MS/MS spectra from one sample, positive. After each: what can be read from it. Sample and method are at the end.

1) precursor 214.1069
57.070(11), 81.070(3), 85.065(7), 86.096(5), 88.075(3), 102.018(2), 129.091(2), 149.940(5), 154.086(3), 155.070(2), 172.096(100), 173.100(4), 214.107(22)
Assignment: Ion formula C10H16NO4+; adduct and structure open. (p = 1.00). It comes off at 111 s.
Annotated peaks: 57.070 C4H9+ (C6H7NO4 lost); 85.065 C5H9O+ (C5H7NO3 lost); 86.096 C5H12N+ (C5H4O4 lost); 172.096 C8H14NO3+ (C2H2O lost); 214.107 precursor

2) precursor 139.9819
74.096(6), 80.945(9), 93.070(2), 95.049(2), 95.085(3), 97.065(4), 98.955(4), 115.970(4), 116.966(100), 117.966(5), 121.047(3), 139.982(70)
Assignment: Unknown. It comes off at 113 s.

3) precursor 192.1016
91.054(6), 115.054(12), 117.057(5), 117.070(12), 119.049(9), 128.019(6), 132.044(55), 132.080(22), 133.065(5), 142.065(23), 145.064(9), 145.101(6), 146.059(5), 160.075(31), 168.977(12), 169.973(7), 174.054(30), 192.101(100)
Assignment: Ion formula C11H14NO2+; adduct and structure open. (p = 0.98). It comes off at 114 s.
Annotated peaks: 91.054 C7H7+ (C4H7NO2 lost); 115.054 C9H7+ (C2H7NO2 lost); 117.070 C9H9+ (C2H5NO2 lost); 119.049 C8H7O+ (C3H7NO lost); 132.044 C8H6NO+ (C3H8O lost); 132.080 C9H10N+ (C2H4O2 lost); 133.065 C9H9O+ (C2H5NO lost); 142.065 C10H8N+ (CH6O2 lost); 145.064 C10H9O+ (CH5NO lost); 146.059 C9H8NO+ (C2H6O lost); 160.075 C10H10NO+ (CH4O lost); 192.101 precursor

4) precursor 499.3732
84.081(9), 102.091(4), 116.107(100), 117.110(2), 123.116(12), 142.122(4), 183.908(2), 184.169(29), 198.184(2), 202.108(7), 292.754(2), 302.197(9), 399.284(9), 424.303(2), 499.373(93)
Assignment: C27H51N2O6+; most likely C27H50N2O6 as [M+H]+. No structure assigned. (p = 0.93). It comes off at 115 s.
Annotated peaks: 84.081 C5H10N+; 102.091 C5H12NO+; 116.107 C6H14NO+; 123.116 C9H15+; 184.169 C11H22NO+; 202.108 C9H16NO4+; 302.197 C15H28NO5+ (C12H23NO lost); 399.284 C21H39N2O5+ (C6H12O lost); 499.373 precursor

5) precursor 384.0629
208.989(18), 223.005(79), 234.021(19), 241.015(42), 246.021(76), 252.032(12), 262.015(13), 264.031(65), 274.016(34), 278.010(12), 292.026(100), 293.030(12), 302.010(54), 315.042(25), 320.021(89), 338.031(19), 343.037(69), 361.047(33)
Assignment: No annotation. It comes off at 117 s.

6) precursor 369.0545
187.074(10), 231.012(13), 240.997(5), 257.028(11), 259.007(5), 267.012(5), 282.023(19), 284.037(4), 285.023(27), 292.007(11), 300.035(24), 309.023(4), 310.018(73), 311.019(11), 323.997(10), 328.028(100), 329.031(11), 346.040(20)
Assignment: Unassigned. It comes off at 118 s.

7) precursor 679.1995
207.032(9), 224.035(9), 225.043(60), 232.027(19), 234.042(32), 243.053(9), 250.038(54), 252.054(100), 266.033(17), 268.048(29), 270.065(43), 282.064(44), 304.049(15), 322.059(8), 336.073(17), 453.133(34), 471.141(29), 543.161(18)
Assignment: Unknown. It comes off at 119 s.

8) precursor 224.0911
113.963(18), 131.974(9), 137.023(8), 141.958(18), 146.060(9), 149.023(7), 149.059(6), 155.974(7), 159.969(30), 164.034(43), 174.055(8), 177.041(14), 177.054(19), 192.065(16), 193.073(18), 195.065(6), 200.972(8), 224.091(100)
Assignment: Ion formula C11H14NO4+; adduct and structure open. (p = 0.98). It comes off at 119 s.
Annotated peaks: 137.023 C7H5O3+ (C4H9NO lost); 146.060 C9H8NO+ (C2H6O3 lost); 149.023 C8H5O3+ (C3H9NO lost); 149.059 C9H9O2+ (C2H5NO2 lost); 164.034 C8H6NO3+ (C3H8O lost); 174.055 C10H8NO2+ (CH6O2 lost); 177.041 C9H7NO3+•; 177.054 C10H9O3+ (CH5NO lost); 192.065 C10H10NO3+ (CH4O lost); 193.073 C10H11NO3+•; 195.065 C10H11O4+ (CH3N lost); 224.091 precursor

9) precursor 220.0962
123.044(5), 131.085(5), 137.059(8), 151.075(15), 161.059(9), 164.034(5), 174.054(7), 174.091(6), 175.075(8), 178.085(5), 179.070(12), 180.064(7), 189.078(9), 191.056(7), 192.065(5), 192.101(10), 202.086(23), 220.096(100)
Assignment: Ion formula C12H14NO3+; adduct and structure open. (p = 0.99). It comes off at 120 s.
Annotated peaks: 123.044 C7H7O2+ (C5H7NO lost); 131.085 C10H11+ (C2H3NO3 lost); 137.059 C8H9O2+ (C4H5NO lost); 151.075 C9H11O2+ (C3H3NO lost); 161.059 C10H9O2+ (C2H5NO lost); 164.034 C8H6NO3+ (C4H8 lost); 174.054 C10H8NO2+ (C2H6O lost); 174.091 C11H12NO+ (CH2O2 lost); 175.075 C11H11O2+ (CH3NO lost); 178.085 C10H12NO2+ (C2H2O lost); 179.070 C10H11O3+ (C2H3N lost); 180.064 C9H10NO3+ (C3H4 lost); 189.078 C11H11NO2+•; 191.056 C10H9NO3+•; 192.065 C10H10NO3+ (C2H4 lost); 192.101 C11H14NO2+ (CO lost); 202.086 C12H12NO2+ (H2O lost); 220.096 precursor

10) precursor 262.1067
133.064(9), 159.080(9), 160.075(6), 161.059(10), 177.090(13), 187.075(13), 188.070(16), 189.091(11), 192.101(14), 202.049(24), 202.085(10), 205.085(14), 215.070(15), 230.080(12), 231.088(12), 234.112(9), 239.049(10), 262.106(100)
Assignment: Ion formula C14H16NO4+; adduct and structure open. (p = 0.98). It comes off at 121 s.
Annotated peaks: 133.064 C9H9O+ (C5H7NO3 lost); 159.080 C11H11O+ (C3H5NO3 lost); 160.075 C10H10NO+ (C4H6O3 lost); 161.059 C10H9O2+ (C4H7NO2 lost); 177.090 C11H13O2+ (C3H3NO2 lost); 187.075 C12H11O2+ (C2H5NO2 lost); 188.070 C11H10NO2+ (C3H6O2 lost); 189.091 C12H13O2+ (C2H3NO2 lost); 192.101 C11H14NO2+ (C3H2O2 lost); 202.049 C11H8NO3+ (C3H8O lost); 202.085 C12H12NO2+ (C2H4O2 lost); 205.085 C12H13O3+ (C2H3NO lost); 215.070 C13H11O3+ (CH5NO lost); 230.080 C13H12NO3+ (CH4O lost); 231.088 C13H13NO3+•; 234.112 C13H16NO3+ (CO lost); 262.106 precursor

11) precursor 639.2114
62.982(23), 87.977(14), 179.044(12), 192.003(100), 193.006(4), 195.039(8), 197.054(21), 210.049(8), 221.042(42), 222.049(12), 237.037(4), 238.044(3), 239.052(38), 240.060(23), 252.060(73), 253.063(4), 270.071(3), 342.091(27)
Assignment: No confident match or formula. It comes off at 121 s.

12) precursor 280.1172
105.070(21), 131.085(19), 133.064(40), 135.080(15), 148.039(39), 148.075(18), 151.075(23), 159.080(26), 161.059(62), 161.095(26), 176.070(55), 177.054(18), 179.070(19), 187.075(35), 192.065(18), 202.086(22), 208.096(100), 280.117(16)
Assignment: Ion formula C14H18NO5+; adduct and structure open. (p = 0.99). It comes off at 123 s.
Annotated peaks: 105.070 C8H9+ (C6H9NO5 lost); 131.085 C10H11+ (C4H7NO5 lost); 133.064 C9H9O+ (C5H9NO4 lost); 135.080 C9H11O+ (C5H7NO4 lost); 148.039 C8H6NO2+ (C6H12O3 lost); 148.075 C9H10NO+ (C5H8O4 lost); 151.075 C9H11O2+ (C5H7NO3 lost); 159.080 C11H11O+ (C3H7NO4 lost); 161.059 C10H9O2+ (C4H9NO3 lost); 161.095 C11H13O+ (C3H5NO4 lost); 176.070 C10H10NO2+ (C4H8O3 lost); 177.054 C10H9O3+ (C4H9NO2 lost); 179.070 C10H11O3+ (C4H7NO2 lost); 187.075 C12H11O2+ (C2H7NO3 lost); 192.065 C10H10NO3+ (C4H8O2 lost); 202.086 C12H12NO2+ (C2H6O3 lost); 208.096 C11H14NO3+ (C3H4O2 lost); 280.117 precursor

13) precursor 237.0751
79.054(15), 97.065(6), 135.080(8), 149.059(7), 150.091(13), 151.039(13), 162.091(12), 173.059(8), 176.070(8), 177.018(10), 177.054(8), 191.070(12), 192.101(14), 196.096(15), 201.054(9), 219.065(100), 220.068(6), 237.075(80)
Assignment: C12H13O5+; most likely C12H12O5 as [M+H]+. No structure assigned. (p = 0.73). It comes off at 125 s.
Annotated peaks: 79.054 C6H7+ (C6H6O5 lost); 97.065 C6H9O+ (C6H4O4 lost); 135.080 C9H11O+ (C3H2O4 lost); 149.059 C9H9O2+ (C3H4O3 lost); 151.039 C8H7O3+ (C4H6O2 lost); 173.059 C11H9O2+ (CH2O2 + H2O lost); 177.018 C9H5O4+ (C3H8O lost); 177.054 C10H9O3+ (C2H4O2 lost); 191.070 C11H11O3+ (CH2O2 lost); 201.054 C12H9O3+ (2 H2O lost); 219.065 C12H11O4+ (H2O lost); 237.075 precursor

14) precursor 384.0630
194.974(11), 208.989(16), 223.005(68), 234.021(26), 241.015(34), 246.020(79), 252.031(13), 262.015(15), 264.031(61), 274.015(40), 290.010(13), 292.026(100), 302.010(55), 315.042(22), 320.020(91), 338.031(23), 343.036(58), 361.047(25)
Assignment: Unassigned. It comes off at 128 s.

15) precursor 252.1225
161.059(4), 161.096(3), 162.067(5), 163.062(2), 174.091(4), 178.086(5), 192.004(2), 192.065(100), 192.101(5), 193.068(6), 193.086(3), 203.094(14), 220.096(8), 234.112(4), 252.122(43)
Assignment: Ion formula C13H18NO4+; adduct and structure open. (p = 0.99). It comes off at 128 s.
Annotated peaks: 178.086 C10H12NO2+ (C3H6O2 lost); 192.065 C10H10NO3+ (C3H8O lost); 192.101 C11H14NO2+ (C2H4O2 lost); 203.094 C12H13NO2+•; 220.096 C12H14NO3+ (CH4O lost); 234.112 C13H16NO3+ (H2O lost); 252.122 precursor

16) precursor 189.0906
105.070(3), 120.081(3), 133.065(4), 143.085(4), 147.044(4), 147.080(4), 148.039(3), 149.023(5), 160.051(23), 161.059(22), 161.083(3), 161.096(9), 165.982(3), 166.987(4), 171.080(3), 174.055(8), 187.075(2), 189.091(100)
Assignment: Formula only (level 4): ion C12H13O2+; adduct uncertain. It comes off at 129 s.
Annotated peaks: 105.070 C8H9+ (C4H4O2 lost); 133.065 C9H9O+ (C3H4O lost); 143.085 C11H11+ (CH2O2 lost); 147.044 C9H7O2+ (C3H6 lost); 147.080 C10H11O+ (C2H2O lost); 160.051 C10H8O2+•; 161.059 C10H9O2+ (C2H4 lost); 161.096 C11H13O+ (CO lost); 171.080 C12H11O+ (H2O lost); 189.091 precursor

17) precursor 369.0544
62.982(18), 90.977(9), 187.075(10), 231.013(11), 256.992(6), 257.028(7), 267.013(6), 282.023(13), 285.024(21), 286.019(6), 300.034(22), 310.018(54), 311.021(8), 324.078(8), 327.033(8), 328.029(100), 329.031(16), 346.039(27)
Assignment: No confident match or formula. It comes off at 130 s.

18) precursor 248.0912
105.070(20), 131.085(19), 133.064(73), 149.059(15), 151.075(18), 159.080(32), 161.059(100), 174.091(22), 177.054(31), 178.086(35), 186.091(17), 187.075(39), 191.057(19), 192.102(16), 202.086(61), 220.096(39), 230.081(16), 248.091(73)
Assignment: Ion formula C13H14NO4+; adduct and structure open. (p = 0.98). It comes off at 131 s.
Annotated peaks: 105.070 C8H9+ (C5H5NO4 lost); 131.085 C10H11+ (C3H3NO4 lost); 133.064 C9H9O+ (C4H5NO3 lost); 149.059 C9H9O2+ (C4H5NO2 lost); 151.075 C9H11O2+ (C4H3NO2 lost); 159.080 C11H11O+ (C2H3NO3 lost); 161.059 C10H9O2+ (C3H5NO2 lost); 174.091 C11H12NO+ (C2H2O3 lost); 177.054 C10H9O3+ (C3H5NO lost); 178.086 C10H12NO2+ (C3H2O2 lost); 186.091 C12H12NO+ (CH2O3 lost); 187.075 C12H11O2+ (CH3NO2 lost); 191.057 C10H9NO3+•; 192.102 C11H14NO2+ (C2O2 lost); 202.086 C12H12NO2+ (CH2O2 lost); 220.096 C12H14NO3+ (CO lost); 230.081 C13H12NO3+ (H2O lost); 248.091 precursor

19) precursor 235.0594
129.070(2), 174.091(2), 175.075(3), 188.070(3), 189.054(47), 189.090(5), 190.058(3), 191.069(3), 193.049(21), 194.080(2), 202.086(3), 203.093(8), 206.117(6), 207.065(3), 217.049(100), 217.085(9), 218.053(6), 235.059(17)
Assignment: C12H11O5+; most likely C12H10O5 as [M+H]+. No structure assigned. (p = 0.92). It comes off at 131 s.
Ranked candidates for C12H10O5 [M+H]+: Cc1cc(=O)c2c(CC(=O)O)cc(O)cc2o1: 0.12; Anhydrobrazilic Acid, COc1ccc2c(=O)c(CC(=O)O)coc2c1: 0.08; 6-acetyl-5,7-dihydroxy-2-methylchromen-4-one, CC(=O)c1c(O)cc2oc(C)cc(=O)c2c1O: 0.04; other: 0.76
Annotated peaks: 189.054 C11H9O3+ (CH2O2 lost); 193.049 C10H9O4+ (C2H2O lost); 217.049 C12H9O4+ (H2O lost); 235.059 precursor

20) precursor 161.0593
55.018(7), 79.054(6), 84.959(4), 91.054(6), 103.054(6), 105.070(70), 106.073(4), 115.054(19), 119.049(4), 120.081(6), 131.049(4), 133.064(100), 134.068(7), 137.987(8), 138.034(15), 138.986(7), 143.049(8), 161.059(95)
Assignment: Ion formula C10H9O2+; adduct and structure open. (p = 1.00) Co-elutes with scan 16, which gives this ion as a fragment: possibly formed in the source. It comes off at 132 s.
Annotated peaks: 55.018 C3H3O+ (C7H6O lost); 79.054 C6H7+ (C4H2O2 lost); 91.054 C7H7+ (C3H2O2 lost); 103.054 C8H7+ (C2H2O2 lost); 105.070 C8H9+ (C2O2 lost); 115.054 C9H7+ (CH2O2 lost); 133.064 C9H9O+ (CO lost); 143.049 C10H7O+ (H2O lost); 161.059 precursor

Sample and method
Species: Alternaria
MS platform: Q Exactive
Sample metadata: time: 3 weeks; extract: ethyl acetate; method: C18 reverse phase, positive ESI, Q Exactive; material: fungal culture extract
Study: Chemical and Genetic Fungal Diversity
Tags: LCMS, ALTERNARIA
